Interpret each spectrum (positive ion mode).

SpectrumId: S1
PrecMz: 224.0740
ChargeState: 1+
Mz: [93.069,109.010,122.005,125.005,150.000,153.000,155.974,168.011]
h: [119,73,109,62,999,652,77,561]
assignment: ["C7H9+","C6H5S+","C6H4NS+","C6H5OS+","C7H4NOS+","C7H5O2S+",null,"C7H6NO2S+"]
Likely formula C11H13NO2S ([M+H]+, ion C11H14NO2S+). Likely class: Benzothiazoles. Estimated probability 0.72. Elutes at 783 s.
Structure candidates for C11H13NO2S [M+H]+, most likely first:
2-butyl-1-oxo-1,2-benzothiazol-3-one, CCCCN1C(=O)c2ccccc2S1=O (0.22)
2-tert-butyl-1-oxo-1,2-benzothiazol-3-one, CC(C)(C)N1C(=O)c2ccccc2S1=O (0.05)
other (0.73)

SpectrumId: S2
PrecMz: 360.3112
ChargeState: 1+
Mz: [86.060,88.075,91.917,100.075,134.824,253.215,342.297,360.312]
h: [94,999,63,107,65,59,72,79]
assignment: ["C4H8NO+","C4H10NO+",null,"C5H10NO+",null,null,null,"C20H42NO4+ (precursor)"]
Ion C20H42NO4+; neutral C20H41NO4, RDBE 1; structure open. Elutes at 784 s.

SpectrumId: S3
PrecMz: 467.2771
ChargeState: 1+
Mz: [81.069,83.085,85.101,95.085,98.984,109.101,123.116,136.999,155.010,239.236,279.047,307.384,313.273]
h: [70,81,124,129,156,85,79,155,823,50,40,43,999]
assignment: ["C6H9+","C6H11+","C6H13+","C7H11+","H4O4P+","C8H13+","C9H15+","C3H6O4P+","C3H8O5P+","C16H31O+",null,null,"C19H37O3+"]
Composition C22H44O8P+; not identified further. Estimated probability 0.95. Elutes at 796 s.

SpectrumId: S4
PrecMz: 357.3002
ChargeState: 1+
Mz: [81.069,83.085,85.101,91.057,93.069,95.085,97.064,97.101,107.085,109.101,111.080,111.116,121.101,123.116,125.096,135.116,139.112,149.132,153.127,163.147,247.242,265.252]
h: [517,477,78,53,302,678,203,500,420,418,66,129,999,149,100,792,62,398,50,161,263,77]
assignment: ["C6H9+","C6H11+","C6H13+",null,"C7H9+","C7H11+","C6H9O+","C7H13+","C8H11+","C8H13+","C7H11O+","C8H15+","C9H13+","C9H15+","C8H13O+","C10H15+","C9H15O+","C11H17+","C10H17O+","C12H19+","C18H31+","C18H33O+"]
Lipid MG 18:1 (C21H40O4, [M+H]+); chains and positions are not fixed. Estimated probability 0.95. Elutes at 924 s.

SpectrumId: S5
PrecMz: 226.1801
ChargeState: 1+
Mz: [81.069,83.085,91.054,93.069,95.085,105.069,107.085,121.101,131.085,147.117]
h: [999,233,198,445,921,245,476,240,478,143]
assignment: ["C6H9+","C6H11+","C7H7+","C7H9+","C7H11+","C8H9+","C8H11+","C9H13+","C10H11+","C11H15+"]
Composition C13H24NO2+; not identified further. Estimated probability 0.99. Elutes at 933 s.

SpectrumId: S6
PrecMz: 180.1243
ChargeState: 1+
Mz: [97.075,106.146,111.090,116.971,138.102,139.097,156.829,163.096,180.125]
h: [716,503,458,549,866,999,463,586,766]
assignment: ["C5H9N2+",null,"C6H11N2+",null,"C7H12N3+","C6H11N4+",null,"C8H11N4+","C8H14N5+ (precursor)"]
Composition C8H14N5+; not identified further. Estimated probability 0.92. Elutes at 937 s.

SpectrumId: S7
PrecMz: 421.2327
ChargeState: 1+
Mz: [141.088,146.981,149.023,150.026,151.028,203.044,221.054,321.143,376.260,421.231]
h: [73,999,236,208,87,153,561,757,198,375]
assignment: ["C6H14NaO2+","C2H5NaO4P+",null,null,null,"C6H13NaO4P+","C6H15NaO5P+","C12H27NaO6P+",null,"C18H39NaO7P+ (precursor)"]
[M+Na]+ of Tri(butoxyethyl)phosphate (C18H39O7P); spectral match. CCCCOCCOP(=O)(OCCOCCCC)OCCOCCCC Isomers are not excluded. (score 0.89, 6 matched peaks). Elutes at 966 s.

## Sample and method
Organism: Sorghum bicolor
MS platform: Orbitrap Fusion
Strain: accession PI29
Material: root
Method: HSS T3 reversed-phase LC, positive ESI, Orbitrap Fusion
Study: Sorghum Root Metabolomics
